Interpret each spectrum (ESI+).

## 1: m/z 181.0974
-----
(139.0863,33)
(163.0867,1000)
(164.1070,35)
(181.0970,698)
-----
Composition C9H13N2O2+; not identified further. (p = 1.00). tR 63 s.
Assigned peaks: 181.0970: precursor; 163.0867: C9H11N2O+ (H2O lost)

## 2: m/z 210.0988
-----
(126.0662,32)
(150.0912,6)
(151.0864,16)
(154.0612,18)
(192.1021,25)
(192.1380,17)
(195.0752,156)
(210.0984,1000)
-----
Ion C8H12N5O2+, likely [M+H]+ of C8H11N5O2; structure open. Likely class: Imidazopyrimidines. (p = 0.96). tR 86 s.
Assigned peaks: 210.0984: precursor; 195.0752: C7H9N5O2+•; 154.0612: C6H8N3O2+ (C2H4N2 lost); 126.0662: C5H8N3O+ (C3H4N2O lost)
Candidates for C8H11N5O2 [M+H]+, with the chance of each: 8-hydroxy-6-imino-1,3,9-trimethylpurin-2-one, Cn1c(=N)c2nc(O)n(C)c2n(C)c1=O (8%); 2-amino-6-methoxy-7,9-dimethylpurin-8-one, COc1nc(N)nc2c1n(C)c(=O)n2C (6%); 8-Aminocaffeine, Cn1c(=O)c2c(nc(N)n2C)n(C)c1=O (4%); Cn1c(=O)c2c(nc(O)n2C)n(C)c1=N (in silico) (3%); something else (79%)

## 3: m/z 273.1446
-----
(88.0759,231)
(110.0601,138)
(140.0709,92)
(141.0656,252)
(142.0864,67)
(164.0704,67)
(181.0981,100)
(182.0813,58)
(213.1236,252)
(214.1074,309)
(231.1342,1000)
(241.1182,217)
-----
Composition C12H21N2O5+; not identified further. (p = 0.99). tR 122 s.
Assigned peaks: 241.1182: C11H17N2O4+ (CH4O lost); 231.1342: C10H19N2O4+ (C2H2O lost); 214.1074: C10H16NO4+ (C2H5NO lost); 213.1236: C10H17N2O3+ (C2H4O2 lost); 182.0813: C9H12NO3+ (C3H9NO2 lost); 181.0981: C9H13N2O2+ (C3H8O3 lost); 164.0704: C9H10NO2+; 142.0864: C7H12NO2+; 141.0656: C6H9N2O2+; 140.0709: C7H10NO2+; 110.0601: C6H8NO+; 88.0759: C4H10NO+

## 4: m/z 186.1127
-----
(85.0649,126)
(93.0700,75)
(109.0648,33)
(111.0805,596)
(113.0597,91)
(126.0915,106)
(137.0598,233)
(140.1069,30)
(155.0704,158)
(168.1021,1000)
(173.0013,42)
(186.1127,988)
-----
Composition C9H16NO3+; not identified further. (p = 1.00). tR 139 s.
Assigned peaks: 186.1127: precursor; 168.1021: C9H14NO2+ (H2O lost); 155.0704: C8H11O3+ (CH5N lost); 137.0598: C8H9O2+ (CH7NO lost); 126.0915: C7H12NO+ (C2H4O2 lost); 113.0597: C6H9O2+ (C3H7NO lost); 111.0805: C7H11O+ (C2H5NO2 lost); 93.0700: C7H9+ (C2H7NO3 lost); 85.0649: C5H9O+

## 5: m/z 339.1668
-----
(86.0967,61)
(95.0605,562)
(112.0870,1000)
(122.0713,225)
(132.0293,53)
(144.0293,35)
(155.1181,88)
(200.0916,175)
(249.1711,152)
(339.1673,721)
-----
Ion C15H23N4O5+, likely [M+H]+ of C15H22N4O5; structure open. (p = 0.88). tR 142 s.
Assigned peaks: 339.1673: precursor; 249.1711: C13H21N4O+ (C2H2O4 lost); 200.0916: C9H14NO4+; 155.1181: C8H15N2O+; 132.0293: C4H6NO4+; 122.0713: C6H8N3+; 112.0870: C5H10N3+; 95.0605: C5H7N2+; 86.0967: C5H12N+
Candidates for C15H22N4O5 [M+H]+, with the chance of each: CC(C)CC(NC(=O)C1OC1C(=O)O)C(=O)NCCc1cnc[nH]1 (in silico) (21%); something else (79%)

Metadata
Source given for the study: environmental samples
Acquired on: Q Exactive
Method: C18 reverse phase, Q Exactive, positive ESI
Extract: solid phase extraction (PPL), methanol
Material: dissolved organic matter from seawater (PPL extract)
Study: Lab ETNP 2017 and 2018
